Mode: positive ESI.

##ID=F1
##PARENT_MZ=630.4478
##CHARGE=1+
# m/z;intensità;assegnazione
98.096;1516;C6H12N+
124.111;571;C8H14N+
168.138;1267;C10H18NO+
258.184;879;C17H24NO+
276.195;1064;C17H26NO2+
291.242;549;C18H31N2O+
304.189;893;C18H26NO3+
497.335;539;C30H45N2O4+ loss of C6H15NO2
515.345;592;C30H47N2O5+ loss of C6H13NO
594.424;2416;C36H56N3O4+ loss of 2 H2O
595.427;846;
612.435;6108;C36H58N3O5+ loss of H2O
613.438;2269;
630.445;9999;precursor
$$$$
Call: Ion formula C36H60N3O6+; adduct and structure open. RT = 7.5 min

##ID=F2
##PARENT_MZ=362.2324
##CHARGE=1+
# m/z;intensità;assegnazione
88.039;374;
129.069;395;
174.091;3012;C11H12NO+ loss of C10H20O3
175.075;601;C11H11O2+ loss of C10H21NO2
192.101;8695;C11H14NO2+ loss of C10H18O2
210.112;9999;C11H16NO3+ loss of C10H16O
256.132;965;
260.164;379;
288.158;1308;C17H22NO3+ loss of C4H10O
298.143;1161;
302.175;851;
330.169;2517;
344.221;1356;C21H30NO3+ loss of H2O
362.236;2944;
$$$$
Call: C21H32NO4+; most likely C21H31NO4 as [M+H]+. No structure assigned. RT = 8.1 min

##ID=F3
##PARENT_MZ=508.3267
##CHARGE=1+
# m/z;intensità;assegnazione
86.096;301;
93.069;92;
104.106;9023;C5H14NO+
132.101;3029;C6H14NO2+
178.107;879;C7H16NO4+
243.135;94;
476.188;133;
508.325;9999;precursor
$$$$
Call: Ion formula C28H46NO7+; adduct and structure open. RT = 8.2 min

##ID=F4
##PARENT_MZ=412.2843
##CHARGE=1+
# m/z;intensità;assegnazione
96.080;2798;C6H10N+
109.101;447;C8H13+
112.075;988;C6H10NO+
119.086;396;C9H11+
121.101;409;C9H13+
126.091;479;C7H12NO+
147.117;402;C11H15+
159.117;413;C12H15+
188.106;492;C12H14NO+
269.192;495;
352.156;379;
394.275;843;
407.998;557;
412.284;9999;precursor
$$$$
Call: Ion formula C26H38NO3+; adduct and structure open. RT = 8.2 min.
Possible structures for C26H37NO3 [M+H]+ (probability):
Dysolenticin J, CC1(C)C(O)CCC2(C)C3CCC4(C)C(C5=CC(=O)NC5=O)CCC4(C)C3=CCC12 (0.19)
something else (0.81)

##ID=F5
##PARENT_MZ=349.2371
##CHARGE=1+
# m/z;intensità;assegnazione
159.117;1900;C12H15+ loss of C9H18O4
161.132;1463;C12H17+ loss of C9H16O4
173.132;2101;C13H17+ loss of C8H16O4
197.131;1540;
215.179;7347;C16H23+ loss of C5H10O4
229.122;1544;
229.194;4968;C17H25+ loss of C4H8O4
239.179;5164;C18H23+ loss of C3H10O4
257.189;9999;C18H25O+ loss of C3H8O3
289.142;1929;
317.138;2071;
317.173;2509;
331.191;2618;
349.238;3439;precursor
$$$$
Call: Ion formula C21H33O4+; adduct and structure open. RT = 8.2 min

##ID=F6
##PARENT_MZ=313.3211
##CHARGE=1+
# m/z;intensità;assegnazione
155.143;161;
156.146;146;
268.263;9657;C17H34NO+ loss of C2H7N
269.266;989;
313.320;9999;precursor
$$$$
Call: C19H41N2O+; most likely C19H40N2O as [M+H]+. No structure assigned. RT = 8.4 min.
Possible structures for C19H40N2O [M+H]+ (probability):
N-[3-(dimethylamino)propyl]tetradecanamide, CCCCCCCCCCCCCC(=O)NCCCN(C)C (0.37)
N-[2-(dimethylamino)ethyl]pentadecanamide, CCCCCCCCCCCCCCC(=O)NCCN(C)C (0.07)
N-[2-(dimethylamino)ethyl]-N-methyltetradecanamide, CCCCCCCCCCCCCC(=O)N(C)CCN(C)C (0.03)
something else (0.53)

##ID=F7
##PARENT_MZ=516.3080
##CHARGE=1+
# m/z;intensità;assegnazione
86.096;411;C5H12N+
102.054;126;
104.106;4223;C5H14NO+
109.065;181;
147.117;181;
149.061;124;
156.102;157;
184.073;9999;C5H15NO4P+
224.165;195;
258.111;222;
333.243;183;
480.345;214;
484.113;533;
498.300;483;
$$$$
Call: LPC 18:4, C26H46NO7P, [M+H]+; lysophosphatidylcholine by its class-specific fragments. RT = 8.4 min

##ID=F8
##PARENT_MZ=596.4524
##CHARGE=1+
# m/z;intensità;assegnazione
156.101;3711;C8H14NO2+
198.149;726;
266.210;1086;C16H28NO2+
284.221;1194;C16H30NO3+
294.205;1512;C17H28NO3+
295.226;971;C18H31O3+
312.215;5351;C17H30NO4+
500.405;757;
542.418;2097;C34H56NO4+ loss of 3 H2O
560.428;6850;C34H58NO5+ loss of 2 H2O
561.428;826;
578.439;9608;C34H60NO6+ loss of H2O
579.442;1449;
596.451;9999;precursor
$$$$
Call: Ion formula C34H62NO7+; adduct and structure open. RT = 8.5 min

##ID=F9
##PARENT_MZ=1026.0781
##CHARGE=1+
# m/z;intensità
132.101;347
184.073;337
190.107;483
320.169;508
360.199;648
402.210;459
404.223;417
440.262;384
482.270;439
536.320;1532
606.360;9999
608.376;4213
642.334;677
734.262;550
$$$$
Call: No confident match or formula. RT = 8.5 min

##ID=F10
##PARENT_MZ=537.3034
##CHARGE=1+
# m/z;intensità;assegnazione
104.107;288;
303.194;222;
309.131;229;
321.202;1092;C17H30NaO4+
324.287;147;
385.270;139;
393.187;1161;C19H30NaO7+ loss of C8H16O2
411.198;153;
429.260;568;C24H38NaO5+ loss of C3H8O4
433.222;162;
447.271;704;C24H40NaO6+ loss of C3H6O3
519.291;8778;C27H44NaO8+ loss of H2O
520.295;393;
537.303;9999;precursor
$$$$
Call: C27H46NaO9+; most likely C27H46O9 as [M+Na]+. No structure assigned. RT = 8.6 min

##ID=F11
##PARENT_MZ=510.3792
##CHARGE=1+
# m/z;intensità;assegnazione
196.133;364;C11H18NO2+
226.143;101;C12H20NO3+
474.355;99;C29H48NO4+ loss of 2 H2O
492.367;1528;C29H50NO5+ loss of H2O
493.370;444;
510.377;9999;precursor
$$$$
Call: Ion formula C29H52NO6+; adduct and structure open. RT = 8.6 min.
Possible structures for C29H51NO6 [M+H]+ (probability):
CCCCCCCCCCCCCCCCCC1(C)OC(=O)C(CN2C(=O)CCC2C(=O)OC)C1O (0.11)
CCCCCCCC(O)CCCCCCC(C(=O)O)C(O)CCC1(O)CC(CC2=CCN=C2)CC1O (0.07)
something else (0.82)

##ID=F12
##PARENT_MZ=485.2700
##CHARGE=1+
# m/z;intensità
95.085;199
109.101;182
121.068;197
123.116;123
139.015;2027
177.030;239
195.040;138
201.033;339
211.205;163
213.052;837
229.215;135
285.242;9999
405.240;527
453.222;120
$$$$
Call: Unknown. RT = 8.7 min

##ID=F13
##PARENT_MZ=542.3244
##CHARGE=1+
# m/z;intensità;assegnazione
86.096;498;C5H12N+
95.085;142;
104.106;4323;C5H14NO+
109.101;115;
125.000;183;
154.935;211;
184.073;9999;C5H15NO4P+
245.226;125;
258.108;180;
263.235;219;
307.262;369;
325.273;5571;C20H37O3+
414.356;1675;
524.312;344;
$$$$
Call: [M+H]+ of LPC 20:5, C28H48NO7P (rule-based lipid annotation). RT = 8.8 min

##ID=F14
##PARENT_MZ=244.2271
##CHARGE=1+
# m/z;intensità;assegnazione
62.060;9999;C2H8NO+ loss of C12H22O
211.053;1699;
220.030;1776;
225.033;3101;
226.215;1524;C14H28NO+ loss of H2O
227.200;6285;C14H27O2+ loss of NH3
229.100;4751;
239.047;1675;
244.227;4703;precursor
$$$$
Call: [M+H]+ of NAE 12:0, C14H29NO2 (rule-based lipid annotation). Branching and the place of the chain on the backbone are not determined. RT = 8.8 min

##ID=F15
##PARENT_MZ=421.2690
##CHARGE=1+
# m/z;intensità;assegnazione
95.085;384;
101.059;687;C5H9O2+
109.101;254;
113.059;310;
121.039;4394;C6H5N2O+
129.054;1387;C6H9O3+
139.050;1077;C6H7N2O2+
155.010;482;
155.143;314;
227.201;282;
251.199;796;C16H27O2+ loss of C7H10N2O3
285.241;286;
403.258;9999;C23H35N2O4+ loss of H2O
421.270;4450;precursor
$$$$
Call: Precursor ion composition C23H37N2O5+; no structure assigned. RT = 9.0 min

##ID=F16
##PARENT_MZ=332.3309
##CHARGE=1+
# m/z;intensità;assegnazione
119.085;9999;C9H11+
120.088;922;
136.111;118;
212.237;2510;C14H30N+ loss of C9H12
213.240;347;
214.252;422;C14H32N+ loss of C9H10
332.330;7895;precursor
$$$$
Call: Ion formula C23H42N+; adduct and structure open. Class: Benzene and substituted derivatives. RT = 9.1 min

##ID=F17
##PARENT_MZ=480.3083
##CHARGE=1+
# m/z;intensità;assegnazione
62.060;790;C2H8NO+
88.002;279;
88.038;574;C3H6NO2+
97.100;274;
121.101;363;
144.100;326;
155.009;405;C3H8O5P+
168.078;1116;C5H15NO3P+
308.292;672;
339.288;9999;C21H39O3+ loss of C2H8NO4P
400.307;836;
442.351;2414;
444.357;287;
462.263;486;
$$$$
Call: [M+H]+ of LPE 18:1, C23H46NO7P (rule-based lipid annotation). RT = 9.4 min

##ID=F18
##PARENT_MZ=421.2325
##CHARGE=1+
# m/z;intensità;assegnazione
123.116;301;C9H15+
145.100;318;C11H13+
146.981;2026;C2H5NaO4P+
151.111;288;C10H15O+
159.116;278;C12H15+
173.095;283;C12H13O+
203.044;613;C6H13NaO4P+
221.055;993;
227.200;937;C14H27O2+ loss of C4H12NaO5P
239.142;280;
321.143;4943;C12H27NaO6P+ loss of C6H12O
341.264;901;C18H38NaO4+ loss of HPO3
403.261;577;
421.231;9999;precursor
$$$$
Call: [M+Na]+ of C18H39O7P: Tri(butoxyethyl)phosphate, CCCCOCCOP(=O)(OCCOCCCC)OCCOCCCC, or an isomer much like it. Class: Organic phosphoric acids and derivatives. RT = 9.6 min.
Possible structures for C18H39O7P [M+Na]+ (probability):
Tri(butoxyethyl)phosphate, CCCCOCCOP(=O)(OCCOCCCC)OCCOCCCC (0.44)
tris(6-hydroxyhexyl) phosphate, O=P(OCCCCCCO)(OCCCCCCO)OCCCCCCO (0.24)
tris[2-(2-methylpropoxy)ethyl] phosphate, CC(C)COCCOP(=O)(OCCOCC(C)C)OCCOCC(C)C (0.06)
something else (0.26)

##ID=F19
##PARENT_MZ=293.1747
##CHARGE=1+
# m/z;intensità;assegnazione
85.064;339;
95.085;297;
107.085;223;
135.116;223;
219.137;9999;C14H19O2+ loss of C3H6O2
233.132;291;
233.153;582;C15H21O2+ loss of C2H4O2
251.143;380;
261.147;637;C16H21O3+ loss of CH4O
261.186;458;
265.121;273;
265.157;361;
275.140;268;
275.200;244;
$$$$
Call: Ion formula C17H25O4+; adduct and structure open. RT = 9.6 min

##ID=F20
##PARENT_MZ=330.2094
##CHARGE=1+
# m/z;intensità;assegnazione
57.069;437;C4H9+
102.091;690;C5H12NO+
127.057;298;
135.116;554;C10H15+ loss of C7H17NO3S
142.086;227;
157.104;247;
169.104;9999;C10H17S+ loss of C7H15NO3
186.130;2073;C10H20NS+ loss of C7H12O3
197.099;323;
215.109;579;C11H19O2S+ loss of C6H13NO
229.125;8119;C12H21O2S+ loss of C5H11NO
246.151;2793;C12H24NO2S+ loss of C5H8O
270.188;3086;C15H28NOS+ loss of C2H4O2
330.209;235;precursor
$$$$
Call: C17H32NO3S+; most likely C17H31NO3S as [M+H]+. No structure assigned. Class: Carboxylic acids and derivatives. RT = 9.6 min

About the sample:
Source given for the study: environmental samples
Mass spectrometer: LTQ Orbitrap Elite
Study design: Coastal water and aerosol samples were collected near a sewage-polluted river mouth and at a reference site to test whether coastal water pollution transfers to air in sea spray aerosol. Non-targeted LC-MS/MS was used to find chemical links between polluted water and aerosol.
Material: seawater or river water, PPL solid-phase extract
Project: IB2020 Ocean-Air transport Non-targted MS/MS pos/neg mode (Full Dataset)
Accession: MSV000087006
